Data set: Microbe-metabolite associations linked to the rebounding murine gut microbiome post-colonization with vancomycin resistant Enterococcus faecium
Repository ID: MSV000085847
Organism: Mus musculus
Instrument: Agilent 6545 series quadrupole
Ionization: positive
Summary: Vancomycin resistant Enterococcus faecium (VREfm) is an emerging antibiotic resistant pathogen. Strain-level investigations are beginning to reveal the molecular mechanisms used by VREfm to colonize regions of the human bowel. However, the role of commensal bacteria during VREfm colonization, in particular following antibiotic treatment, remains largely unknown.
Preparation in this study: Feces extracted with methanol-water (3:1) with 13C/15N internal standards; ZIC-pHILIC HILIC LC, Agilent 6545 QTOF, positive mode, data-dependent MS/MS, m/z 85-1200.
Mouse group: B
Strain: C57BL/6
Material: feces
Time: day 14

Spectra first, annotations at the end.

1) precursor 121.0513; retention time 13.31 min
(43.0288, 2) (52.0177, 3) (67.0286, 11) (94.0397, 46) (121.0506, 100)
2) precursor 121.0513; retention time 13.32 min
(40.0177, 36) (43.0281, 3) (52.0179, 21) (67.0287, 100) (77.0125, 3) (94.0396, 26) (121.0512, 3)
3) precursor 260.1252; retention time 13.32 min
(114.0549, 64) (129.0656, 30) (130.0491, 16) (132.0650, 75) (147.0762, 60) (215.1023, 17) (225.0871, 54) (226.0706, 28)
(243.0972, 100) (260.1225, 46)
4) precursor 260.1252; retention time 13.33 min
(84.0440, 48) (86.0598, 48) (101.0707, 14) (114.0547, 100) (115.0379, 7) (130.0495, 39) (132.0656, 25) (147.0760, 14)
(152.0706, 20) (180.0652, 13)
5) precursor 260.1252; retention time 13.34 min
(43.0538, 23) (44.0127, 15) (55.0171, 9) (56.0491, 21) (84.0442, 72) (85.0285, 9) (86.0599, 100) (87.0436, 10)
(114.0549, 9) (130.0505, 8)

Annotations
1 (121.0513): C5H4N4, seen as [M+H]+. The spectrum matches Purine, c12ncncc1nc[nH]2 (MSI level 2).
Peak formulas, by exact mass: 52.0177: C3H2N+ (loss of C2H3N3); 67.0286: C3H3N2+ (loss of C2H2N2); 94.0397: C4H4N3+ (loss of HCN); 121.0506: C5H5N4+ (precursor)
2 (121.0513): Neutral formula C5H4N4 ([M+H]+); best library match Purine, SMILES c12ncncc1nc[nH]2.
Peak formulas, by exact mass: 40.0177: C2H2N+ (loss of C3H3N3); 52.0179: C3H2N+ (loss of C2H3N3); 67.0287: C3H3N2+ (loss of C2H2N2); 94.0396: C4H4N3+ (loss of HCN); 121.0512: C5H5N4+ (precursor)
3 (260.1252): Ion C10H18N3O5+, likely [M+H]+ of C10H17N3O5; structure open. Likely class: Carboxylic acids and derivatives.
Peak formulas, by exact mass: 114.0549: C5H8NO2+; 129.0656: C5H9N2O2+; 130.0491: C5H8NO3+; 132.0650: C5H10NO3+; 147.0762: C5H11N2O3+; 215.1023: C9H15N2O4+ (loss of CH3NO); 225.0871: C10H13N2O4+ (loss of H2O + NH3); 243.0972: C10H15N2O5+ (loss of NH3); 260.1225: C10H18N3O5+ (precursor)
Candidates for C10H17N3O5 [M+H]+, with the chance of each: NC(=O)CCCC(=O)NC(CCC(N)=O)C(=O)O (in silico), p=0.17; something else, p=0.83
4 (260.1252): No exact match. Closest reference: Glu-Gln, NC(=O)CCC(NC(=O)C(N)CCC(=O)O)C(=O)O ([M+H]+ 276.1190), shifted by -15.9949 (-O). (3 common, 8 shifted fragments) Likely C10H17N3O5, observed as [M+H]+. Treat the relationship as a lead only.
Peak formulas, by exact mass: 84.0440: C4H6NO+; 86.0598: C4H8NO+; 101.0707: C4H9N2O+; 114.0547: C5H8NO2+; 130.0495: C5H8NO3+; 132.0656: C5H10NO3+; 147.0760: C5H11N2O3+; 152.0706: C8H10NO2+; 180.0652: C9H10NO3+ (loss of CH8N2O2)
5 (260.1252): Ion C10H18N3O5+, likely [M+H]+ of C10H17N3O5; structure open.
Peak formulas, by exact mass: 43.0538: C3H7+; 44.0127: CH2NO+; 55.0171: C3H3O+; 56.0491: C3H6N+; 84.0442: C4H6NO+; 85.0285: C4H5O2+; 86.0599: C4H8NO+; 87.0436: C4H7O2+; 114.0549: C5H8NO2+; 130.0505: C5H8NO3+
Candidates for C10H17N3O5 [M+H]+, with the chance of each: NC(=O)CCCC(=O)NC(CCC(N)=O)C(=O)O (in silico), p=0.15; something else, p=0.85
